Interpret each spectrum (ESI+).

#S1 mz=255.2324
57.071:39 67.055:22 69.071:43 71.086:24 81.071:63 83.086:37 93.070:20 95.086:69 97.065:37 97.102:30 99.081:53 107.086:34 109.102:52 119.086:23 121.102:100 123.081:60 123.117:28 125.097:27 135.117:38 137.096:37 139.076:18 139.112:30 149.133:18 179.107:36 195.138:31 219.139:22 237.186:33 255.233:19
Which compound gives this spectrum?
Ion formula C16H31O2+; adduct and structure open. It comes off at 15.9 min.
Assigned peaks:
57.071 C4H9+
67.055 C5H7+
69.071 C5H9+
71.086 C5H11+
81.071 C6H9+
83.086 C6H11+
93.070 C7H9+
95.086 C7H11+
97.065 C6H9O+
97.102 C7H13+
99.081 C6H11O+
107.086 C8H11+
109.102 C8H13+
119.086 C9H11+
121.102 C9H13+
123.081 C8H11O+
123.117 C9H15+
125.097 C8H13O+
135.117 C10H15+
137.096 C9H13O+
139.112 C9H15O+
255.233 C16H31O2+ (precursor)

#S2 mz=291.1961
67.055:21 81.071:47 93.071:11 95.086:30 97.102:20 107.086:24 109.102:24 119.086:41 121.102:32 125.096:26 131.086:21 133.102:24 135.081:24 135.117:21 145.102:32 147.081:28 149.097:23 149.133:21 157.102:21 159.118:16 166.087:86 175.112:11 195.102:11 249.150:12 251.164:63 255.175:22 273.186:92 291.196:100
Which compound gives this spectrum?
Ion formula C18H27O3+; adduct and structure open. It comes off at 15.9 min.
Assigned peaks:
67.055 C5H7+
81.071 C6H9+
93.071 C7H9+
95.086 C7H11+
97.102 C7H13+
107.086 C8H11+
109.102 C8H13+
119.086 C9H11+
121.102 C9H13+
125.096 C8H13O+
131.086 C10H11+
133.102 C10H13+
135.081 C9H11O+
135.117 C10H15+
145.102 C11H13+
147.081 C10H11O+
149.097 C10H13O+
149.133 C11H17+
157.102 C12H13+
159.118 C12H15+
175.112 C12H15O+
195.102 C11H15O3+
249.150 C15H21O3+
251.164 C15H23O3+
255.175 C18H23O+
273.186 C18H25O2+
291.196 C18H27O3+ (precursor)

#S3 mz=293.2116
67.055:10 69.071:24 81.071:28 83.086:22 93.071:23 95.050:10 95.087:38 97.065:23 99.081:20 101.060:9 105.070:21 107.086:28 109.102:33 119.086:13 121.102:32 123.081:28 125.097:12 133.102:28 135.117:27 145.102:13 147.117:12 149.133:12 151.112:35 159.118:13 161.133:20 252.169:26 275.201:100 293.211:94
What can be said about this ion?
Not annotated. It comes off at 15.9 min.

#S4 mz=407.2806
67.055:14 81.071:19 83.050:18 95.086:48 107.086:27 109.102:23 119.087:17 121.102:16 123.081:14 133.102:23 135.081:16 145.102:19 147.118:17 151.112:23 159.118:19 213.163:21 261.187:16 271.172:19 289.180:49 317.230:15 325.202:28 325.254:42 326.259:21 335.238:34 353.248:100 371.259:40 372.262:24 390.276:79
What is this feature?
Ion C24H39O5+, likely [M+H]+ of C24H38O5; structure open. It comes off at 15.9 min.
Assigned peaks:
67.055 C5H7+
81.071 C6H9+
83.050 C5H7O+
95.086 C7H11+
107.086 C8H11+
109.102 C8H13+
119.087 C9H11+
121.102 C9H13+
123.081 C8H11O+
133.102 C10H13+
135.081 C9H11O+
145.102 C11H13+
147.118 C11H15+
151.112 C10H15O+
159.118 C12H15+
261.187 C17H25O2+
289.180 C18H25O3+
325.202 C18H29O5+
325.254 C23H33O+
335.238 C24H31O+
353.248 C24H33O2+
371.259 C24H35O3+
Ranked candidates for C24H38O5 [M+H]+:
3alpha,12beta-Dihydroxy-11-oxo-5beta-cholan-24-oic Acid, CC(CCC(=O)O)C1CCC2C3CCC4CC(O)CCC4(C)C3C(=O)C(O)C12C: 0.05
3alpha,6beta,7beta-Trihydroxy-5beta-chol-22-en-24-oic Acid, CC(C=CC(=O)O)C1CCC2C3C(O)C(O)C4CC(O)CCC4(C)C3CCC12C: 0.04
3alpha,9alpha-Dihydroxy-11-oxo-5beta-cholan-24-oic Acid, CC(CCC(=O)O)C1CCC2C3CCC4CC(O)CCC4(C)C3(O)C(=O)CC12C: 0.04
CC(CCC(=O)O)C1CCC2C(CC=O)C(C3(C)CCC(O)CC3=O)CCC12C: 0.04
3-alpha-7-beta-12-keto, CC(CCC(=O)O)C1CCC2C3C(O)CC4CC(O)CCC4(C)C3CC(=O)C12C: 0.03
none of these: 0.80

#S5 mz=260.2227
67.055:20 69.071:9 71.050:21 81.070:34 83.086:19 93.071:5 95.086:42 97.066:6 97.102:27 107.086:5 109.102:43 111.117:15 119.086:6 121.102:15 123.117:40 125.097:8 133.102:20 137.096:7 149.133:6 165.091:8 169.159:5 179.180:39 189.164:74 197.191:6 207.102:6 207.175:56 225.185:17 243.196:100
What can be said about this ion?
Ion C14H30NO3+, likely [M+NH4]+ of C14H26O3; structure open. It comes off at 15.9 min.
Assigned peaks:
67.055 C5H7+
69.071 C5H9+
71.050 C4H7O+
81.070 C6H9+
83.086 C6H11+
93.071 C7H9+
95.086 C7H11+
97.066 C6H9O+
97.102 C7H13+
107.086 C8H11+
109.102 C8H13+
111.117 C8H15+
119.086 C9H11+
121.102 C9H13+
123.117 C9H15+
125.097 C8H13O+
133.102 C10H13+
137.096 C9H13O+
149.133 C11H17+
169.159 C11H21O+
179.180 C13H23+
189.164 C14H21+
197.191 C13H25O+
207.175 C14H23O+
225.185 C14H25O2+
243.196 C14H27O3+

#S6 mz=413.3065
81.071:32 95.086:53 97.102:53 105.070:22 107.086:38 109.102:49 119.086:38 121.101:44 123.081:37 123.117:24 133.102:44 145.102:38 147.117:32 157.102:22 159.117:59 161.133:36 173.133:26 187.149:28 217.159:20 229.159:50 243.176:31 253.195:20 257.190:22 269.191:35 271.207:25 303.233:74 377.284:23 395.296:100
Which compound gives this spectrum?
Unknown. It comes off at 15.9 min.

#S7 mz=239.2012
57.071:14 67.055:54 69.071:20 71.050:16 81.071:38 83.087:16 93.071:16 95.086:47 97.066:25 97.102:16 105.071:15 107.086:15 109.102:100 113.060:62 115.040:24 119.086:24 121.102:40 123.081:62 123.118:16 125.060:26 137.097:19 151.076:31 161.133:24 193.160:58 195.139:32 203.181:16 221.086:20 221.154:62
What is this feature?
Ion formula C15H27O2+; adduct and structure open. It comes off at 15.9 min.
Assigned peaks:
57.071 C4H9+
67.055 C5H7+
69.071 C5H9+
71.050 C4H7O+
81.071 C6H9+
83.087 C6H11+
93.071 C7H9+
95.086 C7H11+
97.066 C6H9O+
97.102 C7H13+
105.071 C8H9+
107.086 C8H11+
109.102 C8H13+
113.060 C6H9O2+
119.086 C9H11+
121.102 C9H13+
123.081 C8H11O+
123.118 C9H15+
125.060 C7H9O2+
137.097 C9H13O+
161.133 C12H17+
193.160 C13H21O+
195.139 C12H19O2+
203.181 C15H23+

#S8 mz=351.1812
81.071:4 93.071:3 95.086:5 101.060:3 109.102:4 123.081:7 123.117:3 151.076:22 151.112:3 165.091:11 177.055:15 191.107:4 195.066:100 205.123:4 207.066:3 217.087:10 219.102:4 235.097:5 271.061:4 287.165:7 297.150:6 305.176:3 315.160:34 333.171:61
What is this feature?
Ion C19H27O6+, likely [M+H]+ of C19H26O6; structure open. It comes off at 15.9 min.
Assigned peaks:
81.071 C6H9+
95.086 C7H11+
109.102 C8H13+
123.081 C8H11O+
151.076 C9H11O2+
165.091 C10H13O2+
177.055 C10H9O3+
195.066 C10H11O4+
217.087 C13H13O3+
235.097 C13H15O4+
287.165 C18H23O3+
297.150 C19H21O3+
315.160 C19H23O4+
333.171 C19H25O5+

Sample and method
Species: Mus musculus
Mass spectrometer: Q-Exactive
Study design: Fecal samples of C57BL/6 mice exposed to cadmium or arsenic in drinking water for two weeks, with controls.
This injection: material: feces; time: 2 weeks exposure; method: nanoLC Q-Exactive positive DDA; medium: drinking water; strain: C57BL/6
Data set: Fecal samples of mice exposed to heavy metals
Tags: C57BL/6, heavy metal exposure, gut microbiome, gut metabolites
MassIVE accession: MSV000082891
